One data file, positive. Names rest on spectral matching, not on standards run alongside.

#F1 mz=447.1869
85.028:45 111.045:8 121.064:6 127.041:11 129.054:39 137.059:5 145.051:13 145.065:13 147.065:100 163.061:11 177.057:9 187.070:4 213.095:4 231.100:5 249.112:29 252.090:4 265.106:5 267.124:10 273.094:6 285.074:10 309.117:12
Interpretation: Ion C20H31O11+, likely [M+H]+ of C20H30O11; structure open. Estimated probability 0.98. Retention 105 s.
Peak formulas, by exact mass: 85.028 = C4H5O2+ | 111.045 = C6H7O2+ | 121.064 = C8H9O+ | 127.041 = C6H7O3+ | 129.054 = C6H9O3+ | 137.059 = C8H9O2+ | 145.051 = C6H9O4+ | 145.065 = C10H9O+ | 147.065 = C6H11O4+ | 163.061 = C6H11O5+ | 231.100 = C14H15O3+ | 249.112 = C14H17O4+ | 265.106 = C14H17O5+ | 267.124 = C14H19O5+ | 309.117 = C12H21O9+

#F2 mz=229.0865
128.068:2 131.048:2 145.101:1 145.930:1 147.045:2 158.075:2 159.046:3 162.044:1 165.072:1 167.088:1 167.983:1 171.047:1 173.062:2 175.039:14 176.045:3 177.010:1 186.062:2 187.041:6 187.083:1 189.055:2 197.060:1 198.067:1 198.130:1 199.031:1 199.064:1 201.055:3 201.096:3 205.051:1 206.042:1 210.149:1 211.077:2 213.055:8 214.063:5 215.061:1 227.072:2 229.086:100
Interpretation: Ion formula C14H13O3+; adduct and structure open. Estimated probability 1.00. Retention 125 s.
Peak formulas, by exact mass: 131.048 = C9H7O+ (loss of C5H6O2) | 145.101 = C11H13+ (loss of C3O3) | 147.045 = C9H7O2+ (loss of C5H6O) | 159.046 = C10H7O2+ (loss of C4H6O) | 175.039 = C10H7O3+ (loss of C4H6) | 187.041 = C11H7O3+ (loss of C3H6) | 189.055 = C11H9O3+ (loss of C3H4) | 197.060 = C13H9O2+ (loss of CH4O) | 201.055 = C12H9O3+ (loss of C2H4) | 211.077 = C14H11O2+ (loss of H2O) | 213.055 = C13H9O3+ (loss of CH4) | 229.086 = precursor

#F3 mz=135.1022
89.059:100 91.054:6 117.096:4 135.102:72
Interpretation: Ion formula C6H15O3+; adduct and structure open. Estimated probability 0.91. Retention 78 s.
Possible structures for C6H14O3 [M+H]+ (probability): 2-(2-Ethoxyethoxy)ethanol, CCOCCOCCO (0.47) | none of these (0.53)
Peak formulas, by exact mass: 89.059 = C4H9O2+ (loss of C2H6O) | 135.102 = precursor

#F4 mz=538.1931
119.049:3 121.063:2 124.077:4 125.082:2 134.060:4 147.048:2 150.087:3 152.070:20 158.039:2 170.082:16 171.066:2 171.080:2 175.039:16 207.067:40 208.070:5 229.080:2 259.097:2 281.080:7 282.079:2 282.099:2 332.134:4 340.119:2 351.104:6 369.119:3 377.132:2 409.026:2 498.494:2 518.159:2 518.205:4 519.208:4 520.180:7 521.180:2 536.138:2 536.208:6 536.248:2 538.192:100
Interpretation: Ion C25H32NO12+, likely [M+H]+ of C25H31NO12; structure open. Estimated probability 0.95. Retention 122 s.
Possible structures for C25H31NO12 [M+H]+ (probability): COc1cc(C=CC(=O)OCC2OC(OCc3cnc(C)c(O)c3CO)C(O)C(O)C2O)cc(OC)c1O (in silico) (0.18) | none of these (0.82)
Peak formulas, by exact mass: 119.049 = C8H7O+ | 124.077 = C7H10NO+ | 134.060 = C8H8NO+ | 152.070 = C8H10NO2+ | 170.082 = C8H12NO3+ | 171.066 = C8H11O4+ | 171.080 = C12H11O+ | 175.039 = C10H7O3+ | 207.067 = C11H11O4+ | 259.097 = C15H15O4+ | 281.080 = C17H13O4+ | 282.079 = C16H12NO4+ | 282.099 = C13H16NO6+ | 332.134 = C14H22NO8+ | 340.119 = C19H18NO5+ | 369.119 = C17H21O9+ | 520.180 = C25H30NO11+ (loss of H2O) | 538.192 = precursor

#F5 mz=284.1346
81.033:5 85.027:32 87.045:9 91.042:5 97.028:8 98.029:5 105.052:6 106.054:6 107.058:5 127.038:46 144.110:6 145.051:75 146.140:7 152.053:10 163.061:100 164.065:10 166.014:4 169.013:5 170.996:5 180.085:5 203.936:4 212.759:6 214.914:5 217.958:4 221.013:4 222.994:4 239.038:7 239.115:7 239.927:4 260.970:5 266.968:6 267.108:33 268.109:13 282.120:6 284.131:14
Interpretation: Ion C10H22NO8+, likely [M+NH4]+ of C10H18O8; structure open. Estimated probability 0.95. Retention 23 s.
Peak formulas, by exact mass: 81.033 = C5H5O+ | 85.027 = C4H5O2+ | 87.045 = C4H7O2+ | 97.028 = C5H5O2+ | 127.038 = C6H7O3+ | 145.051 = C6H9O4+ | 163.061 = C6H11O5+ | 239.115 = C9H19O7+ (loss of CH3NO) | 267.108 = C10H19O8+ (loss of NH3)

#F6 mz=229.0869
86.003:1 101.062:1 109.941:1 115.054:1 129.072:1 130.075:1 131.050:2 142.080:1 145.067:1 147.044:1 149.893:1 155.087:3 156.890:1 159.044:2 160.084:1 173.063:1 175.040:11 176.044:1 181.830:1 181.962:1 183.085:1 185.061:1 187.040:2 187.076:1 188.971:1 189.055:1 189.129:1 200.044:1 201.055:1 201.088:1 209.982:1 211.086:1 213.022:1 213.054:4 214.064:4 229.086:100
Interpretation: Ion C14H13O3+, likely [M+H]+ of C14H12O3; structure open. Estimated probability 0.91. Retention 122 s.
Possible structures for C14H12O3 [M+H]+ (probability): Seselin, CC1(C)C=Cc2c(ccc3ccc(=O)oc23)O1 (0.09) | Xanthyletin, CC1(C)C=Cc2cc3ccc(=O)oc3cc2O1 (0.09) | none of these (0.82)
Peak formulas, by exact mass: 115.054 = C9H7+ | 129.072 = C10H9+ | 131.050 = C9H7O+ (loss of C5H6O2) | 147.044 = C9H7O2+ (loss of C5H6O) | 155.087 = C12H11+ (loss of C2H2O3) | 159.044 = C10H7O2+ (loss of C4H6O) | 175.040 = C10H7O3+ (loss of C4H6) | 185.061 = C12H9O2+ (loss of C2H4O) | 187.040 = C11H7O3+ (loss of C3H6) | 187.076 = C12H11O2+ (loss of C2H2O) | 189.055 = C11H9O3+ (loss of C3H4) | 201.055 = C12H9O3+ (loss of C2H4) | 213.054 = C13H9O3+ (loss of CH4) | 229.086 = precursor

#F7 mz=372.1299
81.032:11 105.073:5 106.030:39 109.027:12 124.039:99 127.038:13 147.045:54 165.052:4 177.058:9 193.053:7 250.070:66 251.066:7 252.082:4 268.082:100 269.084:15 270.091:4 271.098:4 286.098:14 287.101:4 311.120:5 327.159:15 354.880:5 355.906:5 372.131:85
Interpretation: Ion C16H22NO9+, likely [M+H]+ of C16H21NO9; structure open. Estimated probability 0.95. Retention 100 s.
Possible structures for C16H21NO9 [M+H]+ (probability): CC(C)(OC1OC(COC(=O)c2cccnc2)C(O)C(O)C1O)C(=O)O (in silico) (0.13) | none of these (0.87)
Peak formulas, by exact mass: 81.032 = C5H5O+ | 106.030 = C6H4NO+ | 124.039 = C6H6NO2+ | 147.045 = C9H7O2+ | 250.070 = C12H12NO5+ | 268.082 = C12H14NO6+ | 372.131 = precursor

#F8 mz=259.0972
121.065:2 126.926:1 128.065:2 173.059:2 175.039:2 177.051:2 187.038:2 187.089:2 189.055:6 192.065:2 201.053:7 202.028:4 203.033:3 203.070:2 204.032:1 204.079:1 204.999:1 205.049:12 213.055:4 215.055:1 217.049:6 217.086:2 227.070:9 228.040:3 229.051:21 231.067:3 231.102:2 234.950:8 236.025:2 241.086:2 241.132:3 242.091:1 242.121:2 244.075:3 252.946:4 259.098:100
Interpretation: Ion formula C15H15O4+; adduct and structure open. Estimated probability 0.99. Retention 124 s.
Peak formulas, by exact mass: 121.065 = C8H9O+ | 173.059 = C11H9O2+ (loss of C4H6O2) | 175.039 = C10H7O3+ (loss of C5H8O) | 187.038 = C11H7O3+ (loss of C4H8O) | 189.055 = C11H9O3+ (loss of C4H6O) | 203.033 = C11H7O4+ (loss of C4H8) | 203.070 = C12H11O3+ (loss of C3H4O) | 205.049 = C11H9O4+ (loss of C4H6) | 213.055 = C13H9O3+ (loss of C2H6O) | 217.049 = C12H9O4+ (loss of C3H6) | 217.086 = C13H13O3+ (loss of C2H2O) | 227.070 = C14H11O3+ (loss of CH4O) | 229.051 = C13H9O4+ (loss of C2H6) | 231.067 = C13H11O4+ (loss of C2H4) | 231.102 = C14H15O3+ (loss of CO) | 241.086 = C15H13O3+ (loss of H2O) | 259.098 = precursor

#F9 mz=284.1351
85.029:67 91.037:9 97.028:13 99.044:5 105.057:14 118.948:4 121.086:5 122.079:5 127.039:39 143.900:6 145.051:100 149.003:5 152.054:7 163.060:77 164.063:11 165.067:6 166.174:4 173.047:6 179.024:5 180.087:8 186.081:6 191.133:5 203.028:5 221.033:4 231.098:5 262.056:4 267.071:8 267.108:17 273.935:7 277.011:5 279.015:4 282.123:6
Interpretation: Ion C10H22NO8+, likely [M+NH4]+ of C10H18O8; structure open. Estimated probability 0.95. Retention 25 s.
Peak formulas, by exact mass: 85.029 = C4H5O2+ | 97.028 = C5H5O2+ | 99.044 = C5H7O2+ | 121.086 = C5H13O3+ | 127.039 = C6H7O3+ | 145.051 = C6H9O4+ | 163.060 = C6H11O5+ | 173.047 = C7H9O5+ | 180.087 = C6H14NO5+ | 267.108 = C10H19O8+ (loss of NH3)

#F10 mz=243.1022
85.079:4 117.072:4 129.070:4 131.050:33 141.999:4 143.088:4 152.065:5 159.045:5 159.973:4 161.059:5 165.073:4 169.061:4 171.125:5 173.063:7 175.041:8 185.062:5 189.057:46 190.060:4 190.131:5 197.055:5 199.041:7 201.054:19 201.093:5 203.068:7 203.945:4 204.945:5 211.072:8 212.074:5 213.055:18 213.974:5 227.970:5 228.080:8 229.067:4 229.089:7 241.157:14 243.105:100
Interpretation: Ion formula C15H15O3+; adduct and structure open. Estimated probability 0.99. Retention 27 s.
Peak formulas, by exact mass: 129.070 = C10H9+ | 131.050 = C9H7O+ | 159.045 = C10H7O2+ (loss of C5H8O) | 161.059 = C10H9O2+ (loss of C5H6O) | 189.057 = C11H9O3+ (loss of C4H6) | 199.041 = C12H7O3+ (loss of C3H8) | 201.054 = C12H9O3+ (loss of C3H6) | 201.093 = C13H13O2+ (loss of C2H2O) | 213.055 = C13H9O3+ (loss of C2H6) | 243.105 = precursor

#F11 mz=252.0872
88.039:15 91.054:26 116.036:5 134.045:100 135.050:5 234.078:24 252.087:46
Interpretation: [M+H]+, C12H13NO5, O=C(O)CC(NC(=O)Cc1ccccc1)C(=O)O, Phenylacetylaspartic acid [level 2]. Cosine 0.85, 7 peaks. Retention 106 s.
Peak formulas, by exact mass: 88.039 = C3H6NO2+ | 91.054 = C7H7+ benzyl/tropylium | 116.036 = C4H6NO3+ | 134.045 = C4H8NO4+ | 234.078 = C12H12NO4+ (loss of H2O) | 252.087 = precursor

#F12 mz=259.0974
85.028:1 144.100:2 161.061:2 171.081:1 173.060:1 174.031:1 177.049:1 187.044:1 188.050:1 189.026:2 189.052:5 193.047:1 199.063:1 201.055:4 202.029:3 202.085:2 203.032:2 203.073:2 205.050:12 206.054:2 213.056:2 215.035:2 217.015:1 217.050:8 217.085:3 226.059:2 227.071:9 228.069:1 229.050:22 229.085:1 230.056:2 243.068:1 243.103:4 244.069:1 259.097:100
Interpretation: Ion formula C15H15O4+; adduct and structure open. Estimated probability 1.00. Retention 21 s.
Peak formulas, by exact mass: 85.028 = C4H5O2+ | 161.061 = C10H9O2+ (loss of C5H6O2) | 171.081 = C12H11O+ (loss of C3H4O3) | 173.060 = C11H9O2+ (loss of C4H6O2) | 201.055 = C12H9O3+ (loss of C3H6O) | 203.073 = C12H11O3+ (loss of C3H4O) | 205.050 = C11H9O4+ (loss of C4H6) | 213.056 = C13H9O3+ (loss of C2H6O) | 215.035 = C12H7O4+ (loss of C3H8) | 217.050 = C12H9O4+ (loss of C3H6) | 217.085 = C13H13O3+ (loss of C2H2O) | 227.071 = C14H11O3+ (loss of CH4O) | 229.050 = C13H9O4+ (loss of C2H6) | 229.085 = C14H13O3+ (loss of CH2O) | 243.068 = C14H11O4+ (loss of CH4) | 259.097 = precursor

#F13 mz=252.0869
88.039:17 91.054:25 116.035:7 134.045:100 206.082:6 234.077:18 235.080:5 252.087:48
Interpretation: [M+H]+ of C12H13NO5. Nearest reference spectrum Phenylacetylaspartic acid, O=C(O)CC(NC(=O)Cc1ccccc1)C(=O)O; the fit is partial, so an isomer is as likely. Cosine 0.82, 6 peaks. Retention 104 s.
Peak formulas, by exact mass: 88.039 = C3H6NO2+ | 91.054 = C7H7+ | 116.035 = C4H6NO3+ | 134.045 = C4H8NO4+ | 206.082 = C11H12NO3+ (loss of CH2O2) | 234.077 = C12H12NO4+ (loss of H2O) | 252.087 = precursor

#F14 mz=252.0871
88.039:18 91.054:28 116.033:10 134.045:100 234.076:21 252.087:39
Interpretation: [M+H]+ of Phenylacetylaspartic acid (C12H13NO5); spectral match. C(=O)(O)C(CC(=O)O)NC(=O)Cc1ccccc1. Retention 105 s.
Peak formulas, by exact mass: 88.039 = C3H6NO2+ | 91.054 = C7H7+ benzyl/tropylium | 116.033 = C4H6NO3+ | 134.045 = C4H8NO4+ | 234.076 = C12H12NO4+ (loss of H2O) | 252.087 = precursor

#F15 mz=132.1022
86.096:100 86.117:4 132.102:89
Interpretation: Ion C6H14NO2+, likely [M+H]+ of C6H13NO2; structure open. Class: Carboxylic acids and derivatives. Estimated probability 0.96. Retention 24 s.
Possible structures for C6H13NO2 [M+H]+ (probability): Leucine, CC(C)CC(N)C(=O)O (0.34) | none of these (0.66)
Peak formulas, by exact mass: 86.096 = C5H12N+ (loss of CH2O2) | 132.102 = precursor

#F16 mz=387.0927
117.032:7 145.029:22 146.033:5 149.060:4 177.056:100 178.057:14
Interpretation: Ion C16H19O11+, likely [M+H]+ of C16H18O11; structure open. Estimated probability 0.96. Retention 95 s.
Possible structures for C16H18O11 [M+H]+ (probability): O-Feruloylgalactaric acid, COc1cc(C=CC(=O)OC(C(=O)O)C(O)C(O)C(O)C(=O)O)ccc1O (0.30) | none of these (0.70)
Peak formulas, by exact mass: 145.029 = C9H5O2+ | 149.060 = C9H9O2+ | 177.056 = C10H9O3+

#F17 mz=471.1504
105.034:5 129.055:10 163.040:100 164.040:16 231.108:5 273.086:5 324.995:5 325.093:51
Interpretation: Ion C21H27O12+, likely [M+H]+ of C21H26O12; structure open. Estimated probability 0.92. Retention 98 s.
Possible structures for C21H26O12 [M+H]+ (probability): CC1OC(OCC2OC(Oc3ccc4ccc(=O)oc4c3)C(O)C(O)C2O)C(O)C(O)C1O (0.43) | CC1OC(OC2C(Oc3ccc4ccc(=O)oc4c3)OC(CO)C(O)C2O)C(O)C(O)C1O (0.06) | none of these (0.51)
Peak formulas, by exact mass: 105.034 = C7H5O+ | 129.055 = C6H9O3+ | 163.040 = C9H7O3+ | 325.093 = C15H17O8+

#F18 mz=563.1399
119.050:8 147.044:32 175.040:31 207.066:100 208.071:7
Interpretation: Ion formula C26H27O14+; adduct and structure open. Estimated probability 0.98. Retention 138 s.
Peak formulas, by exact mass: 119.050 = C8H7O+ | 147.044 = C9H7O2+ | 175.040 = C10H7O3+ | 207.066 = C11H11O4+

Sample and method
Species: Citrus sinensis
Acquired on: maXis 4G
Preparation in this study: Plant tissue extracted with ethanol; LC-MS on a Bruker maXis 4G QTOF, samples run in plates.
Health: Sick
Hlb disease rating: 4.5
Material: Roots
Strain: Parson Brown
Genotype: rootstock: Sour Orange
Title: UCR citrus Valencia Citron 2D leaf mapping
